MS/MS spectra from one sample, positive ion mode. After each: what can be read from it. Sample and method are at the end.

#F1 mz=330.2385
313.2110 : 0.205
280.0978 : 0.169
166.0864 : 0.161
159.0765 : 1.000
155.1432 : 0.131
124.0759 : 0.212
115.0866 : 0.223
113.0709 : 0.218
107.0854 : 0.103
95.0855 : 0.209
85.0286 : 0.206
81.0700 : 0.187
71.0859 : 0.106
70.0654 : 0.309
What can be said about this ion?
Ion C16H32N3O4+, likely [M+H]+ of C16H31N3O4; structure open. Class: Carboxylic acids and derivatives. (p = 0.83). It comes off at 4.5 min.
Peak assignments: 70.0654 C4H8N+ | 71.0859 C5H11+ | 81.0700 C6H9+ | 85.0286 C4H5O2+ | 95.0855 C7H11+ | 107.0854 C8H11+ | 113.0709 C5H9N2O+ | 115.0866 C5H11N2O+ | 124.0759 C7H10NO+ | 155.1432 C10H19O+ | 159.0765 C6H11N2O3+ | 166.0864 C9H12NO2+ | 313.2110 C16H29N2O4+
Possible structures for C16H31N3O4 [M+H]+ (probability): 5-(carbamoylamino)-2-(decanoylamino)pentanoic acid, CCCCCCCCCC(=O)NC(CCCNC(N)=O)C(=O)O (in silico) (0.22) | not listed (0.78)

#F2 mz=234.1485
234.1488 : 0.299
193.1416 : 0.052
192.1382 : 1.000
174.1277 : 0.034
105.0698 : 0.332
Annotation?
Composition C14H20NO2+; not identified further. (p = 0.99). It comes off at 4.0 min.
Peak assignments: 105.0698 C8H9+ | 192.1382 C12H18NO+ | 234.1488 precursor

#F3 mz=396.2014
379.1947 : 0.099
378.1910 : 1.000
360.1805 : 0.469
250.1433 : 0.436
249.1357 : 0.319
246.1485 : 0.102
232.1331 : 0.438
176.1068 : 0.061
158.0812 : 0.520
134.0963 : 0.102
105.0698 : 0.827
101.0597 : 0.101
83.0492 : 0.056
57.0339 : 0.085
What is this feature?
Formula C20H29NO7 ([M+H]+), rings plus double bonds: 7. No structure assigned. It comes off at 3.9 min.
Peak assignments: 57.0339 C3H5O+ | 83.0492 C5H7O+ | 101.0597 C5H9O2+ | 105.0698 C8H9+ | 134.0963 C9H12N+ | 158.0812 C7H12NO3+ | 176.1068 C11H14NO+ | 232.1331 C14H18NO2+ | 246.1485 C15H20NO2+ | 249.1357 C14H19NO3+• | 250.1433 C14H20NO3+ | 360.1805 C20H26NO5+ | 378.1910 C20H28NO6+

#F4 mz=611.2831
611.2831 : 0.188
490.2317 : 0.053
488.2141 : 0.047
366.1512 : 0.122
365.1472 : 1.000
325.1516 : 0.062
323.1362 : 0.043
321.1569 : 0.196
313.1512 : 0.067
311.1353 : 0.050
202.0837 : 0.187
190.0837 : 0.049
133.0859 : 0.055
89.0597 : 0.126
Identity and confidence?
Ion C33H40N4NaO6+, likely [M+Na]+ of C33H40N4O6; structure open. Class: Tetrapyrroles and derivatives. (p = 0.96). It comes off at 4.1 min.
Peak assignments: 190.0837 C9H13NNaO2+ | 202.0837 C10H13NNaO2+ | 365.1472 C19H22N2NaO4+ | 488.2141 C26H31N3NaO5+ | 611.2831 precursor
Possible structures for C33H40N4O6 [M+Na]+ (probability): C=CC1=C(C)C(Cc2[nH]c(Cc3[nH]c(CC4NC(=O)C(C)=C4C=C)c(C)c3CCC(=O)O)c(CCC(=O)O)c2C)NC1=O (0.46) | C=CC1=C(C)C(Cc2[nH]c(Cc3[nH]c(CC4NC(=O)C(C=C)=C4C)c(C)c3CCC(=O)O)c(CCC(=O)O)c2C)NC1=O (in silico) (0.04) | not listed (0.50)

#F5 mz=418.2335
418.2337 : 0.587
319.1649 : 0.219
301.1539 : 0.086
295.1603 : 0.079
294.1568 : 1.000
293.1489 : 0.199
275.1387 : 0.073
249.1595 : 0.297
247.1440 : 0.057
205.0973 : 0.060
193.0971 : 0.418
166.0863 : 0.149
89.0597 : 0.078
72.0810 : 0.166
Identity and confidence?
C22H32N3O5+ fits the precursor and fragments; [M+H]+ of C22H31N3O5. Structure not assigned. It comes off at 3.5 min.
Peak assignments: 72.0810 C4H10N+ | 166.0863 C9H12NO2+ | 193.0971 C10H13N2O2+ | 205.0973 C11H13N2O2+ | 247.1440 C14H19N2O2+ | 249.1595 C14H21N2O2+ | 275.1387 C15H19N2O3+ | 293.1489 C15H21N2O4+ | 294.1568 C15H22N2O4+• | 301.1539 C17H21N2O3+ | 319.1649 C17H23N2O4+ | 418.2337 precursor

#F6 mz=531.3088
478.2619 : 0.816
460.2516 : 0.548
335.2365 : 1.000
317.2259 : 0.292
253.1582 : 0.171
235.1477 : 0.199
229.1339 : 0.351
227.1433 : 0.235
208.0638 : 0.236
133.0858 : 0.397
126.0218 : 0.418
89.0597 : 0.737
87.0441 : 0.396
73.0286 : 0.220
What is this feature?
Ion C26H47N2O7S+, likely [M+NH4]+ of C26H43NO7S; structure open. Class: Steroids and steroid derivatives. (p = 0.98). It comes off at 3.9 min.
Peak assignments: 73.0286 C3H5O2+ | 87.0441 C4H7O2+ | 126.0218 C2H8NO3S+ | 208.0638 C7H14NO4S+ | 227.1433 C16H19O+ | 229.1339 C14H17N2O+ | 460.2516 C26H38NO4S+ | 478.2619 C26H40NO5S+
Possible structures for C26H43NO7S [M+NH4]+ (probability): 7-oxo-taurodeoxycholate, CC(CCC(=O)NCCS(=O)(=O)O)C1CCC2C3C(=O)CC4CC(O)CCC4(C)C3CC(O)C12C (0.45) | not listed (0.55)

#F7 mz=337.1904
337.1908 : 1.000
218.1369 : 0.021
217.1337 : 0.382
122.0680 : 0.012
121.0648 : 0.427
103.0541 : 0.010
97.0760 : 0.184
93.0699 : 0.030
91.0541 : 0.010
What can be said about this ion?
Composition C21H25N2O2+; not identified further. (p = 0.99). It comes off at 3.2 min.
Peak assignments: 93.0699 C7H9+ | 97.0760 C5H9N2+ | 121.0648 C8H9O+ | 217.1337 C13H17N2O+ | 337.1908 precursor

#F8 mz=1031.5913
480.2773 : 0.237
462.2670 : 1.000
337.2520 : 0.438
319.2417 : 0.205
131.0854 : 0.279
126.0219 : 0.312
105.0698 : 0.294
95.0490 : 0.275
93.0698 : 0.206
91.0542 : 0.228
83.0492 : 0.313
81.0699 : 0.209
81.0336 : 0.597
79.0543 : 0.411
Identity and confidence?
Composition C52H91N2O14S2+; not identified further. (p = 0.98). It comes off at 4.0 min.
Peak assignments: 79.0543 C6H7+ | 81.0336 C5H5O+ | 81.0699 C6H9+ | 83.0492 C5H7O+ | 91.0542 C7H7+ | 93.0698 C7H9+ | 95.0490 C6H7O+ | 105.0698 C8H9+ | 126.0219 C2H8NO3S+ | 131.0854 C10H11+ | 462.2670 C26H40NO4S+
Possible structures for C26H45NO7S [2M+H]+ (probability): Taurocholic acid, CC(CCC(=O)NCCS(=O)(=O)O)C1CCC2C3C(O)CC4CC(O)CCC4(C)C3CC(O)C12C (0.19) | CC(CCC(=O)NCCS(=O)(=O)O)C1CCC2C3(O)CCC4CC(O)CCC4(C)C3CC(O)C12C (0.05) | not listed (0.76)

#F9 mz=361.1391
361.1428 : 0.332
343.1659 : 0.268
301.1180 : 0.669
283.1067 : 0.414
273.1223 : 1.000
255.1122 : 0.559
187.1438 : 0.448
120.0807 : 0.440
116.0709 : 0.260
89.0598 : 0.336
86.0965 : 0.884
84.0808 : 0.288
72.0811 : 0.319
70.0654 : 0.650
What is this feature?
Best ion formula, uncertain: C18H21N2O6+. (p = 0.58). It comes off at 3.4 min.
Peak assignments: 70.0654 C4H8N+ | 72.0811 C4H10N+ | 84.0808 C5H10N+ | 86.0965 C5H12N+ | 89.0598 C4H9O2+ | 116.0709 C5H10NO2+ | 120.0807 C8H10N+ | 255.1122 C15H15N2O2+ | 273.1223 C15H17N2O3+ | 283.1067 C16H15N2O3+ | 301.1180 C16H17N2O4+ | 361.1428 precursor

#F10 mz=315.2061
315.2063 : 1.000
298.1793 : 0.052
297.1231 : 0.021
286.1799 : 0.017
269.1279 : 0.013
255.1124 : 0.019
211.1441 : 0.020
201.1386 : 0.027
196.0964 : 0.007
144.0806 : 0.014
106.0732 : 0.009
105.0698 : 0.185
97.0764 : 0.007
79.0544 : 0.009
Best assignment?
Composition C19H27N2O2+; not identified further. (p = 0.99). It comes off at 4.0 min.
Peak assignments: 79.0544 C6H7+ | 105.0698 C8H9+ | 144.0806 C10H10N+ | 201.1386 C13H17N2+ | 211.1441 C11H19N2O2+ | 286.1799 C18H24NO2+ | 298.1793 C19H24NO2+ | 315.2063 precursor

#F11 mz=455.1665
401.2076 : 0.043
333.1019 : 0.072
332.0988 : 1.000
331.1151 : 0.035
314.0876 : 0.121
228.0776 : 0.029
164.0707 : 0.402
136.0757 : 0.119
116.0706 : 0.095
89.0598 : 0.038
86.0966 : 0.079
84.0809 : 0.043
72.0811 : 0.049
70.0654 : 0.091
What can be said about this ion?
Formula only (level 4): C21H22N6O6, [M+H]+. It comes off at 3.1 min.
Peak assignments: 70.0654 C4H8N+ | 72.0811 C4H10N+ | 84.0809 C5H10N+ | 86.0966 C5H12N+ | 116.0706 C5H10NO2+ | 136.0757 C8H10NO+ | 164.0707 C9H10NO2+ | 314.0876 C14H12N5O4+ | 332.0988 C14H14N5O5+

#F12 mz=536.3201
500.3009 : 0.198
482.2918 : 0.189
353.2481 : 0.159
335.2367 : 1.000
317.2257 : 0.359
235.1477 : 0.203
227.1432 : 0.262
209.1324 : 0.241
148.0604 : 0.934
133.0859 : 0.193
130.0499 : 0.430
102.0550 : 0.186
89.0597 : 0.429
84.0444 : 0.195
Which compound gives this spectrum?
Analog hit: Glu-aMCA | CC(CCC(=O)NC(CCC(=O)O)C(=O)O)C1CCC2C3C(O)C(O)C4CC(O)CCC4(C)C3CCC12C | [M+H]+ | delta -2.0157 | -H2. So [M+H]+ of C29H45NO8. The formula is firmer than the structure. It comes off at 4.3 min.
Peak assignments: 84.0444 C4H6NO+ | 102.0550 C4H8NO2+ | 130.0499 C5H8NO3+ | 148.0604 C5H10NO4+ | 209.1324 C16H17+ | 227.1432 C16H19O+ | 235.1477 C18H19+ | 353.2481 C24H33O2+ | 482.2918 C29H40NO5+ | 500.3009 C29H42NO6+

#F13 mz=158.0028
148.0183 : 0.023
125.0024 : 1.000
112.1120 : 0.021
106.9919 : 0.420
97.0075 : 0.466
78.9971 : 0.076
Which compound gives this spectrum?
No confident match or formula. It comes off at 4.1 min.

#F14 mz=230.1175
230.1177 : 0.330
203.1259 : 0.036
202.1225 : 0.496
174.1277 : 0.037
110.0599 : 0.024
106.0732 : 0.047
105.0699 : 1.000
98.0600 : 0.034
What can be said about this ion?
Composition C14H16NO2+; not identified further. (p = 0.97). It comes off at 4.2 min.
Peak assignments: 105.0699 C8H9+ | 202.1225 C13H16NO+ | 230.1177 precursor

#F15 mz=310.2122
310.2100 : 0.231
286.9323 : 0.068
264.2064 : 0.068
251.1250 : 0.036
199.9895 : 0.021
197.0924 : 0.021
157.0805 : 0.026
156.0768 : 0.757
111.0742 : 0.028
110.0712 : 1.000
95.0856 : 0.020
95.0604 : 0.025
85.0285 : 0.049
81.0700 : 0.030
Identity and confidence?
[M+H]+ of C10:0 N-Acyl Histidine (C16H27N3O3); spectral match. c1(CC(NC(=O)CCCCCCCCC)C(=O)O)c[nH]cn1 The isomer His-C10:0 (CCCCCCCCCC(=O)NC(Cc1ncc[nH]1)C(=O)O) fits about as well. It comes off at 4.3 min.
Peak assignments: 81.0700 C6H9+ | 95.0604 C5H7N2+ | 95.0856 C7H11+ | 110.0712 C5H8N3+ | 156.0768 C6H10N3O2+ | 264.2064 C15H26N3O+ | 310.2100 precursor

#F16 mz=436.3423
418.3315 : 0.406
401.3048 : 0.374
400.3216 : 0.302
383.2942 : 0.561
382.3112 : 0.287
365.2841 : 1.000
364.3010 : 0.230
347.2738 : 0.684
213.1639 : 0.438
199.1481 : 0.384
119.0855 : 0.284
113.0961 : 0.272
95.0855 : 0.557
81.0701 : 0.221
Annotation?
Composition C26H46NO4+; not identified further. (p = 0.97). It comes off at 4.5 min.
Peak assignments: 81.0701 C6H9+ | 95.0855 C7H11+ | 113.0961 C7H13O+ | 119.0855 C9H11+ | 199.1481 C15H19+ | 213.1639 C16H21+ | 347.2738 C26H35+ | 364.3010 C26H38N+ | 365.2841 C26H37O+ | 382.3112 C26H40NO+ | 383.2942 C26H39O2+ | 400.3216 C26H42NO2+ | 401.3048 C26H41O3+ | 418.3315 C26H44NO3+
Possible structures for C26H45NO4 [M+H]+ (probability): CC(CCC(=O)CCN)C1CCC2C3C(O)CC4CC(O)CCC4(C)C3CC(O)C12C (0.06) | CC(N)C(=O)CCC(C)C1CCC2C3C(O)CC4CC(O)CCC4(C)C3CC(O)C12C (0.04) | not listed (0.90)

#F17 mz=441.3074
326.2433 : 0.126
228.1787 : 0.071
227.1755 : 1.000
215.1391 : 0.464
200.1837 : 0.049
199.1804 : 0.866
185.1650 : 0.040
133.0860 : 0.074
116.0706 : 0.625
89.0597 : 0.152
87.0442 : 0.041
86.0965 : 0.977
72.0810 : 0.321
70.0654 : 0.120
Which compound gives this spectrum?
Ion C22H41N4O5+, likely [M+H]+ of C22H40N4O5; structure open. (p = 1.00). It comes off at 3.1 min.
Peak assignments: 70.0654 C4H8N+ | 72.0810 C4H10N+ | 86.0965 C5H12N+ | 87.0442 C4H7O2+ | 116.0706 C5H10NO2+ | 199.1804 C11H23N2O+ | 215.1391 C10H19N2O3+ | 227.1755 C12H23N2O2+ | 326.2433 C17H32N3O3+

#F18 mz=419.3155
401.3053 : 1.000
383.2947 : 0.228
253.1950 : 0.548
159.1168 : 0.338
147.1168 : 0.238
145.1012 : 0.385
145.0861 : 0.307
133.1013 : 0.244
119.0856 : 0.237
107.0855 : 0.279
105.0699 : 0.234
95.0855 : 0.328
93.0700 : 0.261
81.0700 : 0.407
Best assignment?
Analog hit: Deoxycholic acid | CC(CCC(=O)O)C1CCC2C3CCC4CC(O)CCC4(C)C3CC(O)C12C | [M+H-H2O]+ | delta +44.0262 | +C2H4O. Ion formula C26H43O4+. The link is tentative. It comes off at 4.4 min.
Peak assignments: 81.0700 C6H9+ | 93.0700 C7H9+ | 95.0855 C7H11+ | 105.0699 C8H9+ | 107.0855 C8H11+ | 119.0856 C9H11+ | 145.1012 C11H13+ | 147.1168 C11H15+ | 159.1168 C12H15+ | 383.2947 C26H39O2+ | 401.3053 C26H41O3+

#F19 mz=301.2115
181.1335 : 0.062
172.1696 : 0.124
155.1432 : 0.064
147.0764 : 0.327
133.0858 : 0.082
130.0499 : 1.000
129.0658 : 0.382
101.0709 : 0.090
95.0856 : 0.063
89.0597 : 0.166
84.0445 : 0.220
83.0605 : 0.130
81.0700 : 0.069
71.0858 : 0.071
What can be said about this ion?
[M+H]+ of Gln-C10:0 (C15H28N2O4); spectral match. CCCCCCCCCC(=O)NC(CCC(N)=O)C(=O)O. It comes off at 4.5 min.
Peak assignments: 71.0858 C5H11+ from *CCCCC | 81.0700 C6H9+ | 83.0605 C4H7N2+ | 84.0445 C4H6NO+ | 95.0856 C7H11+ | 101.0709 C4H9N2O+ | 129.0658 C5H9N2O2+ | 130.0499 C5H8NO3+ from *C(CCC(N)=O)C(=O)O | 147.0764 C5H11N2O3+ from *NC(CCC(N)=O)C(=O)O | 155.1432 C10H19O+ from *C(=O)CCCCCCCCC | 172.1696 C10H22NO+ from *NC(=O)CCCCCCCCC

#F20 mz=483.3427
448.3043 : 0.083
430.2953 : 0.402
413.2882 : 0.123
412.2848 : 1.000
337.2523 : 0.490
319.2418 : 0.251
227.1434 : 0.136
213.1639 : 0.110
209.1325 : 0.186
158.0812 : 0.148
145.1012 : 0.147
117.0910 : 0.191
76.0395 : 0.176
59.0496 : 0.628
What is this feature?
C26H43NO6, [M+NH4]+: glycocholic acid or an isomer (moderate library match). CC(CCC(O)=NCC(=O)O)C1CCC2C3C(O)CC4CC(O)CCC4(C)C3CC(O)C12C. It comes off at 4.5 min.
Peak assignments: 76.0395 C2H6NO2+ | 145.1012 C11H13+ | 158.0812 C7H12NO3+ | 209.1325 C16H17+ | 213.1639 C16H21+ | 227.1434 C16H19O+ | 319.2418 C24H31+ | 337.2523 C24H33O+ | 412.2848 C26H38NO3+ | 430.2953 C26H40NO4+

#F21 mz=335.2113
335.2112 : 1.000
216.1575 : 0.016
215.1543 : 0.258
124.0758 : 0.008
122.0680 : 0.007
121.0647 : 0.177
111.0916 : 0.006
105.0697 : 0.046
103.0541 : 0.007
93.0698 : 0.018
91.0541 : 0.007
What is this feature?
Ion C22H27N2O+, likely [M+H]+ of C22H26N2O; structure open. (p = 0.76). It comes off at 4.1 min.
Peak assignments: 93.0698 C7H9+ | 105.0697 C8H9+ | 121.0647 C8H9O+ | 215.1543 C14H19N2+ | 335.2112 precursor

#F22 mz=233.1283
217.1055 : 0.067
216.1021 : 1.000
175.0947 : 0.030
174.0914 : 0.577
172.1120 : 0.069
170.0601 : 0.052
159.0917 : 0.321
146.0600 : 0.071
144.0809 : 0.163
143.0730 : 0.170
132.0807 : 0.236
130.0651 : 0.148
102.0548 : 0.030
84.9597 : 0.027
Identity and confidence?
Neutral formula C13H16N2O2 ([M+H]+); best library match Tryptophan ethyl ester, SMILES C(c1c[nH]c2ccccc12)C(N)C(=O)OCC. Compound class: Carboxylic acids and derivatives. It comes off at 3.1 min.
Peak assignments: 102.0548 C4H8NO2+ from *C(N)C(=O)OCC | 130.0651 C9H8N+ indolylmethyl (quinolinium) | 132.0807 C9H10N+ from *Cc1c[nH]c2ccccc12 | 143.0730 C10H9N+• | 144.0809 C10H10N+ | 146.0600 C9H8NO+ | 159.0917 C10H11N2+ tryptophan immonium | 170.0601 C11H8NO+ | 172.1120 C12H14N+ | 174.0914 C11H12NO+ | 216.1021 C13H14NO2+

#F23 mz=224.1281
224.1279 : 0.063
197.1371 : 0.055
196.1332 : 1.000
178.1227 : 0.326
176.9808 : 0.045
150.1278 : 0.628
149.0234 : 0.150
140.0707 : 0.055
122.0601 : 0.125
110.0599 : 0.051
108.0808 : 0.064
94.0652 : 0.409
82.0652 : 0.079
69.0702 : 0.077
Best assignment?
Composition C12H18NO3+; not identified further. Class: Carboxylic acids and derivatives. (p = 1.00). It comes off at 4.3 min.
Peak assignments: 69.0702 C5H9+ | 82.0652 C5H8N+ | 94.0652 C6H8N+ | 108.0808 C7H10N+ | 110.0599 C6H8NO+ | 122.0601 C7H8NO+ | 140.0707 C7H10NO2+ | 150.1278 C10H16N+ | 178.1227 C11H16NO+ | 196.1332 C11H18NO2+ | 224.1279 precursor

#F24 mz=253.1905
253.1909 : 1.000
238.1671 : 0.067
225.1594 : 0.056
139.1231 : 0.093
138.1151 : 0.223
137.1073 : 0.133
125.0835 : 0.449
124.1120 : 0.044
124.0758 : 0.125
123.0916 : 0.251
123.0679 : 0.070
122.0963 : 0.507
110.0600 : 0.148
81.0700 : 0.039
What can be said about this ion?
Ion C14H25N2O2+, likely [M+H]+ of C14H24N2O2; structure open. (p = 0.70). It comes off at 3.8 min.
Peak assignments: 81.0700 C6H9+ | 110.0600 C6H8NO+ | 122.0963 C8H12N+ | 123.0679 C7H9NO+• | 123.0916 C7H11N2+ | 124.0758 C7H10NO+ | 124.1120 C8H14N+ | 137.1073 C8H13N2+ | 139.1231 C8H15N2+ | 225.1594 C12H21N2O2+ | 238.1671 C13H22N2O2+• | 253.1909 precursor

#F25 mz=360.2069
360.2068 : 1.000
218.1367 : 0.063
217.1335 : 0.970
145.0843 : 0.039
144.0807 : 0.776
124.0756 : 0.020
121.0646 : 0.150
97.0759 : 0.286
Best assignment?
Composition C23H26N3O+; not identified further. (p = 0.98). It comes off at 4.1 min.
Peak assignments: 97.0759 C5H9N2+ | 121.0646 C8H9O+ | 144.0807 C10H10N+ | 217.1335 C13H17N2O+ | 360.2068 precursor

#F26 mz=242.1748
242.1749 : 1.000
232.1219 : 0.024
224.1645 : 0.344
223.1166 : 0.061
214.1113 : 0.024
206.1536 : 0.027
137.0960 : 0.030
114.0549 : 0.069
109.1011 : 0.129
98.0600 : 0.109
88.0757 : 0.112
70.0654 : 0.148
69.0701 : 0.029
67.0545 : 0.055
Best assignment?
Composition C13H24NO3+; not identified further. (p = 1.00). It comes off at 3.9 min.
Peak assignments: 67.0545 C5H7+ | 69.0701 C5H9+ | 70.0654 C4H8N+ | 88.0757 C4H10NO+ | 98.0600 C5H8NO+ | 109.1011 C8H13+ | 114.0549 C5H8NO2+ | 137.0960 C9H13O+ | 206.1536 C13H20NO+ | 224.1645 C13H22NO2+ | 242.1749 precursor

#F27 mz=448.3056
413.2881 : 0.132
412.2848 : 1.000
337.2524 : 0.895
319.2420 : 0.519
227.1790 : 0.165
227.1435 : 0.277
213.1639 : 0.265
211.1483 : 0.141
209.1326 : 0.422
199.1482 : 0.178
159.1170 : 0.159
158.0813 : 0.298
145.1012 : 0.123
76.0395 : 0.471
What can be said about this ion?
C26H43NO6, seen as [M+H-H2O]+. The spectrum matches glycocholic acid, CC(CCC(O)=NCC(=O)O)C1CCC2C3C(O)CC4CC(O)CCC4(C)C3CC(O)C12C (MSI level 2). It comes off at 4.5 min.
Peak assignments: 76.0395 C2H6NO2+ | 145.1012 C11H13+ | 158.0813 C7H12NO3+ from *C(C)CCC(O)=NCC(=O)O | 159.1170 C12H15+ | 199.1482 C15H19+ | 209.1326 C16H17+ | 211.1483 C16H19+ | 213.1639 C16H21+ | 227.1435 C16H19O+ | 227.1790 C17H23+ | 319.2420 C24H31+ | 337.2524 C24H33O+ | 412.2848 C26H38NO3+

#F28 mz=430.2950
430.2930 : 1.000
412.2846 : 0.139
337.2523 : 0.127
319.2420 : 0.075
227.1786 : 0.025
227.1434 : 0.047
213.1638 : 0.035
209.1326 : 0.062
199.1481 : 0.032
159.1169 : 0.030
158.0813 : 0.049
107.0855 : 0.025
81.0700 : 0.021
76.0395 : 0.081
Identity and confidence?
Composition C26H40NO4+; not identified further. (p = 1.00). It comes off at 4.5 min.
Peak assignments: 76.0395 C2H6NO2+ | 81.0700 C6H9+ | 107.0855 C8H11+ | 158.0813 C7H12NO3+ | 159.1169 C12H15+ | 199.1481 C15H19+ | 209.1326 C16H17+ | 213.1638 C16H21+ | 227.1434 C16H19O+ | 227.1786 C17H23+ | 319.2420 C24H31+ | 337.2523 C24H33O+ | 412.2846 C26H38NO3+ | 430.2930 precursor

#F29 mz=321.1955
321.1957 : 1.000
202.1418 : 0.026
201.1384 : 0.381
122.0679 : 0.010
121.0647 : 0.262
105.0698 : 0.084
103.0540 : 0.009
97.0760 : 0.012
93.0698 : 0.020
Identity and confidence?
Composition C21H25N2O+; not identified further. (p = 0.99). It comes off at 3.9 min.
Peak assignments: 93.0698 C7H9+ | 105.0698 C8H9+ | 121.0647 C8H9O+ | 201.1384 C13H17N2+ | 321.1957 precursor

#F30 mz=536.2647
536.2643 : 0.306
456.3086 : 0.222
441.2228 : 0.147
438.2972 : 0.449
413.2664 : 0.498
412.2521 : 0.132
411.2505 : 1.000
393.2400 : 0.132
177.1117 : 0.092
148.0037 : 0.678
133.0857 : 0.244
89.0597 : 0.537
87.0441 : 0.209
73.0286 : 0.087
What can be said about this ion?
Ion C26H43NNaO7S+, likely [M+Na]+ of C26H43NO7S; structure open. (p = 0.98). It comes off at 3.9 min.
Peak assignments: 73.0286 C3H5O2+ | 87.0441 C4H7O2+ | 411.2505 C24H36NaO4+ | 413.2664 C24H38NaO4+ | 438.2972 C26H41NNaO3+ | 456.3086 C26H43NNaO4+ | 536.2643 precursor

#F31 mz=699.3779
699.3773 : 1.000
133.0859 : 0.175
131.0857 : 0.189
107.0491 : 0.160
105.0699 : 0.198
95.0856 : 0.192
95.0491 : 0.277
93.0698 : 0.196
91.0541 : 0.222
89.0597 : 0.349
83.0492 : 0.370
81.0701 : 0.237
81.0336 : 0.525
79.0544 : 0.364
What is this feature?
Ion C30H60NaO16+, likely [M+Na]+ of C30H60O16; structure open. Class: Organooxygen compounds. This ion alone may not settle the call. (p = 0.91). It comes off at 3.5 min.
Peak assignments: 79.0544 C6H7+ | 81.0336 C5H5O+ | 81.0701 C6H9+ | 83.0492 C5H7O+ | 89.0597 C4H9O2+ | 91.0541 C7H7+ | 93.0698 C7H9+ | 95.0491 C6H7O+ | 95.0856 C7H11+ | 105.0699 C8H9+ | 107.0491 C7H7O+ | 131.0857 C10H11+ | 699.3773 precursor

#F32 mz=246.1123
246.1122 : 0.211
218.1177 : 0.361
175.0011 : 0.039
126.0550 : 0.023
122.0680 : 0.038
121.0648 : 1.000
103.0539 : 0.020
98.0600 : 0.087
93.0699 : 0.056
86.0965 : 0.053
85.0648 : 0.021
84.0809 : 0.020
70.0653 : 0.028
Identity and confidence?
Composition C14H16NO3+; not identified further. (p = 1.00). It comes off at 3.3 min.
Peak assignments: 93.0699 C7H9+ | 98.0600 C5H8NO+ | 121.0648 C8H9O+ | 218.1177 C13H16NO2+ | 246.1122 precursor

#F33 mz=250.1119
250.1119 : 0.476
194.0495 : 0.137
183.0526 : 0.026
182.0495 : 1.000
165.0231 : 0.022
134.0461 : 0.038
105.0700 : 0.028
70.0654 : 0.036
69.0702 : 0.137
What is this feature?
Composition C11H16N5S+; not identified further. (p = 1.00). It comes off at 4.3 min.
Peak assignments: 69.0702 C5H9+ | 182.0495 C6H8N5S+ | 194.0495 C7H8N5S+ | 250.1119 precursor

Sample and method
Organism or sample type: Homo sapiens
Mass spectrometer: Q Exactive
Study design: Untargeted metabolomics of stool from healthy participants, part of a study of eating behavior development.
Sample metadata: clinical group: healthy; extract: ethanol-water (9:1); material: stool; method: C18 RP-UHPLC, Q Exactive, positive mode
Title: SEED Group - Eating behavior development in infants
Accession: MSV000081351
